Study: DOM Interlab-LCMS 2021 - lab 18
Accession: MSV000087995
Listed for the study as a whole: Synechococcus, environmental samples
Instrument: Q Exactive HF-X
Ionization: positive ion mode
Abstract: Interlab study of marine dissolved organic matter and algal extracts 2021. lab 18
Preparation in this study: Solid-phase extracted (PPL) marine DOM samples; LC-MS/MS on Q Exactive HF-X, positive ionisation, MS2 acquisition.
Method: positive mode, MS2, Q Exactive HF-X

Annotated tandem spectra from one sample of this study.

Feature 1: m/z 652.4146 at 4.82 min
87.0446 | 149 = C4H7O2+
89.0603 | 999 = C4H9O2+
131.0704 | 53 = C6H11O3+
133.0860 | 746 = C6H13O3+
134.0895 | 40
175.0966 | 50 = C8H15O4+
177.1122 | 252 = C8H17O4+
221.1383 | 64 = C10H21O5+
265.1651 | 30
635.3860 | 52 = C28H59O15+ (loss of NH3)
[M+NH4]+ of C28H58O15. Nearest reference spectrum HO-PEG14-OH, OCCOCCOCCOCCOCCOCCOCCOCCOCCOCCOCCOCCOCCOCCO; the fit is partial, so an isomer is as likely.

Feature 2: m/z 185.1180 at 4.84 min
97.0653 | 209 = C6H9O+ (loss of C4H8O2)
107.0860 | 680 = C8H11+ (loss of C2H6O3)
109.0652 | 572 = C7H9O+ (loss of C3H8O2)
111.0445 | 999 = C6H7O2+ (loss of C4H10O)
121.1015 | 397 = C9H13+ (loss of CH2O2 + H2O)
123.0808 | 227 = C8H11O+ (loss of C2H6O2)
125.0600 | 293 = C7H9O2+ (loss of C3H8O)
137.0599 | 458 = C8H9O2+ (loss of C2H8O)
149.0963 | 627 = C10H13O+ (loss of 2 H2O)
153.0548 | 272
157.1013 | 231
167.1068 | 890 = C10H15O2+ (loss of H2O)
171.0654 | 352
183.1170 | 234
Composition C10H17O3+; not identified further.

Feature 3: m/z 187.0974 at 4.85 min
81.0705 | 103 = C6H9+ (loss of C3H6O4)
109.0652 | 331 = C7H9O+ (loss of C2H6O3)
111.0445 | 121
127.0756 | 45 = C7H11O2+ (loss of C2H4O2)
137.0599 | 999 = C8H9O2+ (loss of CH6O2)
138.0631 | 76
155.0704 | 47 = C8H11O3+ (loss of CH4O)
159.0806 | 30
171.0654 | 31
185.0964 | 38
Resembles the [M+H]+ spectrum of 2,6-Dimethoxy-4-methylphenol (COc1cc(C)cc(OC)c1O, m/z 169.0859); the precursor differs by +H2O. Ion formula C9H15O4+. The link is tentative.

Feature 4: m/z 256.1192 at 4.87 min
111.0445 | 136 = C6H7O2+ (loss of C6H11NO3)
164.0708 | 62 = C9H10NO2+ (loss of C3H8O3)
167.1068 | 73 = C10H15O2+ (loss of C2H3NO3)
177.0912 | 55 = C11H13O2+ (loss of CH5NO3)
191.1068 | 63
192.0656 | 280 = C10H10NO3+ (loss of C2H8O2)
195.1019 | 61 = C11H15O3+ (loss of CH3NO2)
196.0970 | 217 = C10H14NO3+ (loss of C2H4O2)
197.0959 | 66
211.1120 | 69
224.0919 | 999 = C11H14NO4+ (loss of CH4O)
225.0953 | 124
227.1068 | 57
256.1181 | 126 = precursor
Ion C12H18NO5+, likely [M+H]+ of C12H17NO5; structure open.

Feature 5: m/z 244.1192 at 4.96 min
124.0760 | 49 = C7H10NO+ (loss of C4H8O4)
151.0392 | 35
151.0755 | 34
152.0707 | 37
156.1019 | 43 = C8H14NO2+ (loss of C3H4O3)
183.1019 | 33
184.0970 | 375 = C9H14NO3+ (loss of C2H4O2)
185.0968 | 43
199.1119 | 37
211.0603 | 38
212.0919 | 999 = C10H14NO4+ (loss of CH4O)
213.0953 | 105
215.1068 | 37
244.1182 | 38 = precursor
Ion C11H18NO5+, likely [M+H]+ of C11H17NO5; structure open.

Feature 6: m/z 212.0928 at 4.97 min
107.0860 | 139 = C8H11+ (loss of C2H3NO4)
109.0651 | 65 = C7H9O+ (loss of C3H5NO3)
124.0759 | 250 = C7H10NO+ (loss of C3H4O3)
135.0806 | 134 = C9H11O+ (loss of CH3NO3)
151.0755 | 92 = C9H11O2+ (loss of CH3NO2)
152.0708 | 121 = C8H10NO2+ (loss of C2H4O2)
153.0547 | 57 = C8H9O3+ (loss of C2H5NO)
156.1020 | 207 = C8H14NO2+ (loss of C2O2)
163.0754 | 79
179.0704 | 58
184.0970 | 999 = C9H14NO3+ (loss of CO)
185.0998 | 62
195.1017 | 111
212.0918 | 732 = precursor
Composition C10H14NO4+; not identified further.

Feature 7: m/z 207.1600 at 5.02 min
59.0499 | 73 = C3H7O+ (loss of C7H16O3)
73.0655 | 999 = C4H9O+ (loss of C6H14O3)
105.0703 | 44 = C8H9+ (loss of C2H14O4)
119.0858 | 70 = C9H11+ (loss of CH12O4)
131.1068 | 52 = C7H15O2+ (loss of C3H8O2)
133.0649 | 60
145.1013 | 50
147.0442 | 45
147.0806 | 117
149.0963 | 46
161.0962 | 63
175.0755 | 49
189.0913 | 45
205.1228 | 51
Ion C10H23O4+, likely [M+H]+ of C10H22O4; structure open.
Candidates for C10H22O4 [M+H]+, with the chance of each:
COCC(C)OCC(C)OCC(C)O: 23%
2-[2-(2-methoxypropoxy)propoxy]propan-1-ol, COC(C)COC(C)COC(C)CO: 3%
none of these: 74%

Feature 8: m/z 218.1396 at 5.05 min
119.0858 | 201 = C9H11+ (loss of CH9NO4)
131.0858 | 80
137.0599 | 74 = C8H9O2+ (loss of C2H11NO2)
137.0962 | 304 = C9H13O+ (loss of CH7NO3)
145.1013 | 89
147.0806 | 73 = C10H11O+ (loss of H9NO3)
157.1013 | 123
159.0806 | 132
159.1170 | 74
173.0963 | 102
183.1017 | 127 = C10H15O3+ (loss of H2O + NH3)
189.0913 | 98
201.1123 | 999 = C10H17O4+ (loss of NH3)
202.1154 | 96
Ion C10H20NO4+, likely [M+NH4]+ of C10H16O4; structure open.

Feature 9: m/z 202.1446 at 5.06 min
93.0704 | 63 = C7H9+ (loss of C3H11NO3)
95.0860 | 63 = C7H11+ (loss of C3H9NO3)
107.0860 | 171 = C8H11+ (loss of C2H9NO3)
119.0858 | 244 = C9H11+ (loss of CH9NO3)
121.1014 | 87 = C9H13+ (loss of CH7NO3)
125.0963 | 85 = C8H13O+ (loss of C2H7NO2)
131.0857 | 78 = C10H11+ (loss of H9NO3)
137.0599 | 66
137.0962 | 320 = C9H13O+ (loss of CH7NO2)
149.0962 | 646 = C10H13O+ (loss of 2 H2O + NH3)
150.0995 | 62
167.1068 | 999 = C10H15O2+ (loss of H2O + NH3)
168.1101 | 96
185.1174 | 305 = C10H17O3+ (loss of NH3)
Ion C10H20NO3+, likely [M+NH4]+ of C10H16O3; structure open.

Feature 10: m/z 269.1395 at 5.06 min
123.0807 | 202 = C8H11O+ (loss of C6H10O4)
125.0600 | 118 = C7H9O2+ (loss of C7H12O3)
165.0912 | 999 = C10H13O2+ (loss of C4H8O3)
166.0947 | 102
187.1119 | 133 = C13H15O+ (loss of CH6O4)
205.1225 | 124 = C13H17O2+ (loss of CH2O2 + H2O)
208.0966 | 91
209.0812 | 152 = C11H13O4+ (loss of C3H8O)
209.0963 | 103
225.0911 | 86
237.0760 | 107
238.1075 | 91
251.1281 | 152 = C14H19O4+ (loss of H2O)
269.1372 | 145 = precursor
Ion C14H21O5+, likely [M+H]+ of C14H20O5; structure open.

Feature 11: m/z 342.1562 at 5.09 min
114.0917 | 999
163.0754 | 613 = C10H11O2+ (loss of C6H13NO5)
177.0912 | 629 = C11H13O2+ (loss of C5H11NO5)
189.0913 | 627 = C12H13O2+ (loss of C4H11NO5)
203.1068 | 650 = C13H15O2+ (loss of C3H9NO5)
205.0862 | 617 = C12H13O3+ (loss of C4H11NO4)
219.1017 | 691 = C13H15O3+ (loss of C3H9NO4)
247.0964 | 615 = C14H15O4+ (loss of C2H9NO3)
263.0911 | 685 = C14H15O5+ (loss of C2H9NO2)
281.1174 | 763
283.0951 | 685
307.1169 | 698 = C16H19O6+ (loss of H2O + NH3)
310.1290 | 717 = C15H20NO6+ (loss of CH4O)
325.1275 | 890 = C16H21O7+ (loss of NH3)
Composition C16H24NO7+; not identified further.

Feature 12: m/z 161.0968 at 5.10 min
91.0548 | 94 = C7H7+ (loss of C4H6O)
101.0601 | 169
105.0703 | 238 = C8H9+ (loss of C3H4O)
119.0858 | 67 = C9H11+ (loss of C2H2O)
129.0548 | 127
131.0857 | 93 = C10H11+ (loss of CH2O)
133.0649 | 106 = C9H9O+ (loss of C2H4)
133.1013 | 539 = C10H13+ (loss of CO)
134.1046 | 54
135.0805 | 42 = C9H11O+ (loss of C2H2)
143.0856 | 60 = C11H11+ (loss of H2O)
159.0806 | 175
159.1169 | 135
161.0961 | 999 = precursor
Composition C11H13O+; not identified further.

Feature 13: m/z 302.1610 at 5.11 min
185.0962 | 206 = C13H13O+ (loss of CH11NO5)
189.0911 | 232 = C12H13O2+ (loss of C2H11NO4)
193.0861 | 276 = C11H13O3+ (loss of C3H11NO3)
197.0961 | 209
207.1016 | 230 = C12H15O3+ (loss of C2H9NO3)
213.0912 | 245 = C14H13O2+ (loss of H11NO4)
215.1068 | 258
227.1066 | 238
235.0966 | 999 = C13H15O4+ (loss of CH9NO2)
241.0856 | 309
241.1223 | 297
243.1013 | 370
253.1072 | 728 = C13H17O5+ (loss of CH7NO)
257.1163 | 234
Ion C14H24NO6+, likely [M+NH4]+ of C14H20O6; structure open.

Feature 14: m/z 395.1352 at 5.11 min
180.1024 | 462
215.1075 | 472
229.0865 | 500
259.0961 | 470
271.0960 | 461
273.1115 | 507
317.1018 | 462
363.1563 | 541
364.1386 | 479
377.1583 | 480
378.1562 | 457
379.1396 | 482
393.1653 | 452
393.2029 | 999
Not annotated.

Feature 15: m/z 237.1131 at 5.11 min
135.1170 | 156 = C10H15+ (loss of C3H2O4)
161.0962 | 152 = C11H13O+ (loss of C2H4O3)
163.0754 | 295 = C10H11O2+ (loss of C3H6O2)
177.0549 | 172 = C10H9O3+ (loss of C3H8O)
177.0912 | 494 = C11H13O2+ (loss of C2H4O2)
179.1068 | 308 = C11H15O2+ (loss of C2H2O2)
191.1068 | 169 = C12H15O2+ (loss of CH2O2)
193.0864 | 140 = C11H13O3+ (loss of C2H4O)
197.1173 | 999
204.1384 | 151
205.0861 | 360 = C12H13O3+ (loss of CH4O)
205.0974 | 130
219.1019 | 184 = C13H15O3+ (loss of H2O)
237.1121 | 467 = precursor
Ion C13H17O4+, likely [M+H]+ of C13H16O4; structure open.

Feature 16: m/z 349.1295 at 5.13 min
157.1013 | 373 = C12H13+ (loss of C6H8O7)
173.0964 | 380 = C12H13O+ (loss of C6H8O6)
201.0913 | 496 = C13H13O2+ (loss of C5H8O5)
215.1070 | 401 = C14H15O2+ (loss of C4H6O5)
217.0865 | 366 = C13H13O3+ (loss of C5H8O4)
227.1068 | 417 = C15H15O2+ (loss of C3H6O5)
229.0863 | 451 = C14H13O3+ (loss of C4H8O4)
243.1017 | 480 = C15H15O3+ (loss of C3H6O4)
245.1172 | 377 = C15H17O3+ (loss of C3H4O4)
271.0962 | 402 = C16H15O4+ (loss of C2H6O3)
289.1044 | 424
318.1332 | 357
347.2003 | 444
349.1280 | 999 = precursor
Composition C18H21O7+; not identified further.

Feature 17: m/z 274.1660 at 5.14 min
101.0602 | 240 = C5H9O2+ (loss of C8H15NO3)
111.0444 | 280 = C6H7O2+ (loss of C7H17NO3)
111.0808 | 363 = C7H11O+ (loss of C6H13NO4)
113.0601 | 413 = C6H9O2+ (loss of C7H15NO3)
175.1119 | 158 = C12H15O+ (loss of CH9NO4)
193.1225 | 671 = C12H17O2+ (loss of CH7NO3)
203.1067 | 144 = C13H15O2+ (loss of H9NO3)
211.1330 | 406 = C12H19O3+ (loss of CH5NO2)
213.0912 | 154
221.1174 | 447 = C13H17O3+ (loss of 2 H2O + NH3)
239.1278 | 999 = C13H19O4+ (loss of H2O + NH3)
240.1314 | 136
257.1384 | 445 = C13H21O5+ (loss of NH3)
274.1648 | 171 = precursor
Composition C13H24NO5+; not identified further.

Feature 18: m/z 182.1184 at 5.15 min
82.0657 | 289 = C5H8N+ (loss of C5H8O2)
91.0548 | 56 = C7H7+ (loss of C3H9NO2)
93.0704 | 45 = C7H9+ (loss of C3H7NO2)
108.0812 | 87 = C7H10N+ (loss of C3H6O2)
109.0651 | 117 = C7H9O+ (loss of C3H7NO)
113.9640 | 61
119.0494 | 77 = C8H7O+ (loss of C2H9NO)
121.0650 | 72 = C8H9O+ (loss of C2H7NO)
122.0967 | 61 = C8H12N+ (loss of C2H4O2)
123.0807 | 127 = C8H11O+ (loss of C2H5NO)
135.0805 | 43 = C9H11O+ (loss of CH5NO)
150.0914 | 155 = C9H12NO+ (loss of CH4O)
151.0754 | 41 = C9H11O2+ (loss of CH5N)
182.1177 | 999 = precursor
Composition C10H16NO2+; not identified further.

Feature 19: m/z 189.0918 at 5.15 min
105.0703 | 84 = C8H9+ (loss of C4H4O2)
117.0702 | 50 = C9H9+ (loss of C3H4O2)
131.0857 | 81 = C10H11+ (loss of C2H2O2)
133.1013 | 60 = C10H13+ (loss of C2O2)
143.0857 | 82 = C11H11+ (loss of CH2O2)
145.1013 | 113 = C11H13+ (loss of CO2)
147.0806 | 65 = C10H11O+ (loss of C2H2O)
149.0235 | 68
159.0806 | 55 = C11H11O+ (loss of CH2O)
161.0598 | 75 = C10H9O2+ (loss of C2H4)
161.0961 | 161 = C11H13O+ (loss of CO)
187.0757 | 81
187.1120 | 126
189.0911 | 999 = precursor
Composition C12H13O2+; not identified further. May be an in-source fragment of 13.

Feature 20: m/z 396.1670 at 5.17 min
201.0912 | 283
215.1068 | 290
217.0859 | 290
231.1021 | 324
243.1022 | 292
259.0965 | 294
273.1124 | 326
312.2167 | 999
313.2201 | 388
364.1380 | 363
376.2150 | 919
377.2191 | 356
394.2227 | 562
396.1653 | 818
Unknown.
